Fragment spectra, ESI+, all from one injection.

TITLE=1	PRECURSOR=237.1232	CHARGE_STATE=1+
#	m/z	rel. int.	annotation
1	57.0418	8
2	97.0751	8	C5H9N2+ loss of C7H8O3
3	105.0700	12	C8H9+ loss of C4H8N2O3
4	120.0803	72	C8H10N+ loss of C4H7NO3
5	137.1072	19	C8H13N2+ loss of C4H4O3
6	166.0859	100	C9H12NO2+ loss of C3H5NO
7	202.0399	9
END
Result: Likely formula C12H16N2O3 ([M+H]+, ion C12H17N2O3+). tR 0.9 min.

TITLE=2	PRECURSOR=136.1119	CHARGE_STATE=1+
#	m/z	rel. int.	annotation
1	76.9331	1
2	81.0698	1	C6H9+ loss of C3H5N
3	90.9474	1
4	91.0541	8	C7H7+ loss of C2H7N
5	94.0650	1	C6H8N+ loss of C3H6
6	117.9597	2
7	119.0490	3
8	121.0886	5	C8H11N+•
9	136.1118	100	C9H14N+ (precursor)
END
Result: Composition C9H14N+; not identified further. tR 1.0 min.

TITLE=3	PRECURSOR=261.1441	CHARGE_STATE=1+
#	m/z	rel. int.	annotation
1	84.0444	34	C4H6NO+ loss of C7H15NO4
2	86.0964	100	C5H12N+ loss of C6H9NO5
3	130.0497	14	C5H8NO3+ loss of C6H13NO2
4	132.1017	56	C6H14NO2+ loss of C5H7NO3
5	198.1119	16	C10H16NO3+ loss of CH5NO2
6	244.1165	11
7	261.1445	12	C11H21N2O5+ (precursor)
END
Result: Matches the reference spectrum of gamma-Glutamylleucine. Formula C11H20N2O5, ion [M+H]+, structure CC(C)CC(N=C(O)CCC(N)C(=O)O)C(=O)O. Stereochemistry is not determined. (Carboxylic acids and derivatives). tR 1.0 min.

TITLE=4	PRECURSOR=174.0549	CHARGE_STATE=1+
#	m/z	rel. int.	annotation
1	146.0598	100	C9H8NO+ loss of CO
2	174.0547	62	C10H8NO2+ (precursor)
END
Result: Composition C10H8NO2+; not identified further. tR 1.1 min.
Chance of each structure: N-Phenylmaleimide, O=C1C=CC(=O)N1c1ccccc1 as [M+H]+, p=0.09; (2-oxo-2,3-dihydro-1H-indol-3-yl)acetic acid, O=C(O)CC1C(O)=Nc2ccccc21 as [M+H-H2O]+, p=0.06; not listed, p=0.85

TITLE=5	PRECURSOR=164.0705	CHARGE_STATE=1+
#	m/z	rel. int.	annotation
1	55.9235	1
2	61.0111	2
3	73.0938	1
4	78.0045	1
5	108.1430	1
6	122.0599	10	C7H8NO+ loss of C2H2O
7	123.0438	2	C7H7O2+ loss of C2H3N
8	136.0756	6	C8H10NO+ loss of CO
9	137.0594	6	C8H9O2+ loss of HCN
10	146.0591	11	C9H8NO+ loss of H2O
11	164.0704	100	C9H10NO2+ (precursor)
END
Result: Composition C9H10NO2+; not identified further. tR 1.2 min.

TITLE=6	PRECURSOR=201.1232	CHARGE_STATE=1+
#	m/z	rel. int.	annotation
1	56.0498	13	C3H6N+ loss of C6H11NO3
2	58.0657	8	C3H8N+ loss of C6H9NO3
3	72.0809	70	C4H10N+ loss of C5H7NO3
4	74.0602	59	C3H8NO+ loss of C6H9NO2
5	84.0447	9	C4H6NO+ loss of C5H11NO2
6	86.0963	19	C5H12N+ loss of C4H5NO3
7	101.0708	54	C4H9N2O+ loss of C5H8O2
8	110.0967	8	C7H12N+ loss of C2H5NO3
9	128.1067	38	C7H14NO+ loss of C2H3NO2
10	129.1024	17	C6H13N2O+ loss of C3H4O2
11	173.1282	100	C8H17N2O2+ loss of CO
END
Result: Composition C9H17N2O3+; not identified further. Class: Carboxylic acids and derivatives. tR 2.1 min.

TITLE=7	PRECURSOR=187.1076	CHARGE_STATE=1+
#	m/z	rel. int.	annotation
1	60.0447	33	C2H6NO+ loss of C6H9NO2
2	70.0654	27	C4H8N+ loss of C4H7NO3
3	72.0809	100	C4H10N+ loss of C4H5NO3
4	87.0553	20	C3H7N2O+ loss of C5H8O2
5	88.0215	19
6	114.0913	24	C6H12NO+ loss of C2H3NO2
7	127.0868	4	C6H11N2O+ loss of C2H4O2
8	146.0600	4
9	159.1125	67	C7H15N2O2+ loss of CO
END
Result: Composition C8H15N2O3+; not identified further. Class: Carboxylic acids and derivatives. tR 2.1 min.
Chance of each structure for C8H14N2O3 [M+H]+: 3-(hydroxymethyl)-6-propan-2-ylpiperazine-2,5-dione, CC(C)C1NC(=O)C(CO)NC1=O, p=0.33; not listed, p=0.67

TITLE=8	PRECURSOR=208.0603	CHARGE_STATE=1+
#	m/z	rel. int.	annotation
1	84.9597	20
2	149.0594	21	C9H9O2+ loss of CHNO2
3	162.0547	100	C9H8NO2+ loss of CH2O2
4	163.0592	5
5	208.0607	24	C10H10NO4+ (precursor)
END
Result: Likely formula C10H9NO4 ([M+H]+, ion C10H10NO4+). tR 2.1 min.

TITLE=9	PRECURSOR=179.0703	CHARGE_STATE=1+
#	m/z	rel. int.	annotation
1	56.9652	3
2	58.0655	1
3	91.0542	2	C7H7+ loss of C3H4O3
4	97.9912	2
5	119.0491	6	C8H7O+ loss of C2H4O2
6	123.0439	32	C7H7O2+ loss of C3H4O
7	133.0646	2	C9H9O+ loss of CH2O2
8	137.0595	4	C8H9O2+ loss of C2H2O
9	151.0752	10	C9H11O2+ loss of CO
10	155.9742	2
11	161.0595	11	C10H9O2+ loss of H2O
12	179.0702	100	C10H11O3+ (precursor)
END
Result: Likely formula C10H10O3 ([M+H]+, ion C10H11O3+). tR 2.2 min.
Chance of each structure for C10H10O3 [M+H]+: 5,6-dihydroxy-2-methyl-2,3-dihydroinden-1-one, CC1Cc2cc(O)c(O)cc2C1=O, p=0.18; 3-(3,4-dihydroxyphenyl)-2-methylprop-2-enal, CC(C=O)=Cc1ccc(O)c(O)c1, p=0.04; 6,7-dihydroxy-3,4-dihydro-2H-naphthalen-1-one, O=C1CCCc2cc(O)c(O)cc21, p=0.03; not listed, p=0.75

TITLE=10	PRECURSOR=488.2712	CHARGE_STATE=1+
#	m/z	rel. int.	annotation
1	70.0654	5	C4H8N+
2	72.0810	100	C4H10N+
3	86.0965	30	C5H12N+
4	129.1020	6	C6H13N2O+
5	132.1020	16	C6H14NO2+
6	143.1176	30	C7H15N2O+
7	159.0762	37	C6H11N2O3+
8	171.1125	27	C8H15N2O2+
9	187.0708	29	C7H11N2O4+
10	203.1387	11	C9H19N2O3+
11	258.1090	5	C10H16N3O5+
12	286.1391	40	C12H20N3O5+
13	318.1665	8	C13H24N3O6+ loss of C8H14N2O2
14	329.1812	4	C14H25N4O5+ loss of C7H13NO3
15	357.1784	12
END
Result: Likely formula C21H37N5O8 ([M+H]+, ion C21H38N5O8+). Class: Carboxylic acids and derivatives. tR 2.3 min.
Chance of each structure for C21H37N5O8 [M+H]+: CC(C)CC(NC(=O)C(C)NC(=O)C(CC(=O)O)NC(=O)C(C)NC(=O)C(N)C(C)C)C(=O)O (in silico), p=0.10; not listed, p=0.90

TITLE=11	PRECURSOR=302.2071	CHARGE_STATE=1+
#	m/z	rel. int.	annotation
1	56.9926	5
2	70.0655	7	C4H8N+
3	72.0810	100	C4H10N+
4	78.9446	7
5	86.0965	31	C5H12N+
6	106.9254	6
7	129.1026	8	C6H13N2O+ loss of C8H15NO3
8	132.1020	11	C6H14NO2+ loss of C8H14N2O2
9	143.1173	54	C7H15N2O+ loss of C7H13NO3
10	171.1124	47	C8H15N2O2+ loss of C6H13NO2
11	203.1386	12	C9H19N2O3+ loss of C5H9NO
12	258.9615	6
END
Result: Likely formula C14H27N3O4 ([M+H]+, ion C14H28N3O4+). tR 2.3 min.
Chance of each structure for C14H27N3O4 [M+H]+: Ala-Val-Ile, CCC(C)C(NC(=O)C(NC(=O)C(C)N)C(C)C)C(=O)O, p=0.17; Ala-Val-Leu, CC(C)CC(NC(=O)C(NC(=O)C(C)N)C(C)C)C(=O)O, p=0.12; not listed, p=0.71

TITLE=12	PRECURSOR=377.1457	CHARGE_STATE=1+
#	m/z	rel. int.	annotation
1	57.0339	6	C3H5O+
2	69.0338	18	C4H5O+
3	71.0131	4	C3H3O2+
4	86.0963	5
5	99.0441	13	C5H7O2+
6	171.0759	5
7	172.0872	17	C10H10N3+
8	216.0769	9	C11H10N3O2+ loss of C6H11NO4
9	243.0873	100	C12H11N4O2+ from *n1c2nc(=O)[nH]c(=O)c-2nc2cc(C)c(C)cc21
10	244.0914	6
11	359.1370	5
12	377.1451	92	C17H21N4O6+ (precursor)
END
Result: Neutral formula C17H20N4O6 ([M+H]+); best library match Riboflavin, SMILES Cc1cc2nc3c(=O)[nH]c(=O)nc-3n(CC(O)C(O)C(O)CO)c2cc1C. (Organoheterocyclic compounds / Pteridines and derivatives). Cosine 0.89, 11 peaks. tR 2.5 min.

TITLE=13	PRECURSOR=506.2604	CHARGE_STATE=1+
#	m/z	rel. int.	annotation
1	70.0654	76	C4H8N+
2	115.0868	6	C5H11N2O+
3	120.0806	60	C8H10N+
4	199.1078	7	C9H15N2O3+
5	217.1180	100	C9H17N2O4+
END
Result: Likely formula C24H35N5O7 ([M+H]+, ion C24H36N5O7+). tR 2.5 min.
Chance of each structure for C24H35N5O7 [M+H]+: CC(N)C(=O)NC(C)C(=O)NC(Cc1ccccc1)C(=O)N1CCCC1C(=O)NC(C(=O)O)C(C)O (in silico), p=0.17; not listed, p=0.83

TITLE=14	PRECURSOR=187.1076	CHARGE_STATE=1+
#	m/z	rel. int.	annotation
1	55.0548	5	C4H7+ loss of C4H8N2O3
2	60.0449	31	C2H6NO+ loss of C6H9NO2
3	70.0653	91	C4H8N+ loss of C4H7NO3
4	72.0810	100	C4H10N+ loss of C4H5NO3
5	83.0858	6	C6H11+ loss of C2H4N2O3
6	86.0966	10	C5H12N+ loss of C3H3NO3
7	87.0555	34	C3H7N2O+ loss of C5H8O2
8	88.0216	23
9	114.0914	14	C6H12NO+ loss of C2H3NO2
10	159.1129	69	C7H15N2O2+ loss of CO
11	181.9286	5
END
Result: Composition C8H15N2O3+; not identified further. Class: Carboxylic acids and derivatives. tR 2.5 min.
Chance of each structure for C8H14N2O3 [M+H]+: 3-(hydroxymethyl)-6-propan-2-ylpiperazine-2,5-dione, CC(C)C1NC(=O)C(CO)NC1=O, p=0.38; not listed, p=0.62

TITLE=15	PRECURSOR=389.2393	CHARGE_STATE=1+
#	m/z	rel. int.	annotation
1	86.0964	100	C5H12N+
2	173.1281	93	C8H17N2O2+
3	189.1230	40	C8H17N2O3+
4	201.1234	32	C9H17N2O3+ loss of C8H16N2O3
5	224.0546	10
END
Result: Likely formula C17H32N4O6 ([M+H]+, ion C17H33N4O6+). Class: Polypeptides. tR 2.6 min.
Chance of each structure for C17H32N4O6 [M+H]+: CC(C)CC(NC(=O)C(N)CO)C(=O)NC(CC(C)C)C(=O)NCC(=O)O (in silico), p=0.12; CCC(C)C(NC(=O)C(N)CO)C(=O)NC(CC(C)C)C(=O)NCC(=O)O (in silico), p=0.03; not listed, p=0.85

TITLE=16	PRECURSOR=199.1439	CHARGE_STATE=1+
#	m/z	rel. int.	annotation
1	72.0810	100	C4H10N+ loss of C6H9NO2
2	74.0966	40	C4H12N+ loss of C6H7NO2
3	86.0965	23	C5H12N+ loss of C5H7NO2
4	100.0758	16	C5H10NO+ loss of C5H9NO
5	177.0436	4
END
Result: Composition C10H19N2O2+; not identified further. tR 2.6 min.

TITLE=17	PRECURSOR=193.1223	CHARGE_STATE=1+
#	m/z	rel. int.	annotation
1	58.0654	5
2	91.0542	6	C7H7+ loss of C5H10O2
3	105.0697	13	C8H9+ loss of C4H8O2
4	131.0858	6	C10H11+ loss of C2H6O2
5	133.1009	100	C10H13+ loss of C2H4O2
6	134.1042	6
7	135.0437	16	C8H7O2+ loss of C4H10
8	147.1165	19	C11H15+ loss of CH2O2
9	175.1114	15	C12H15O+ loss of H2O
10	193.1220	19	C12H17O2+ (precursor)
END
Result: Composition C12H17O2+; not identified further. tR 2.6 min.

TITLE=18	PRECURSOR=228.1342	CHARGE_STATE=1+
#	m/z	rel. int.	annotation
1	70.0653	22	C4H8N+ loss of C6H10N2O3
2	86.0964	100	C5H12N+ loss of C5H6N2O3
3	87.0553	13	C3H7N2O+ loss of C7H11NO2
4	98.0236	4	C4H4NO2+ loss of C6H14N2O
5	141.1017	25	C7H13N2O+ loss of C3H5NO2
6	155.1178	36	C8H15N2O+ loss of C2H3NO2
7	183.1121	17	C9H15N2O2+ loss of CH3NO
8	200.1392	26	C9H18N3O2+ loss of CO
END
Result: Ion formula probably C10H18N3O3+. This ion alone may not settle the call. tR 2.6 min.

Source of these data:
Organism or sample type: Rattus
MS platform: Q Exactive
Preparation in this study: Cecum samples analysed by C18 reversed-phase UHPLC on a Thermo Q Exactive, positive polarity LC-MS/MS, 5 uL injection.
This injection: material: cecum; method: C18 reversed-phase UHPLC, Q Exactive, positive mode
Project: SEED - Rat Cecum
Repository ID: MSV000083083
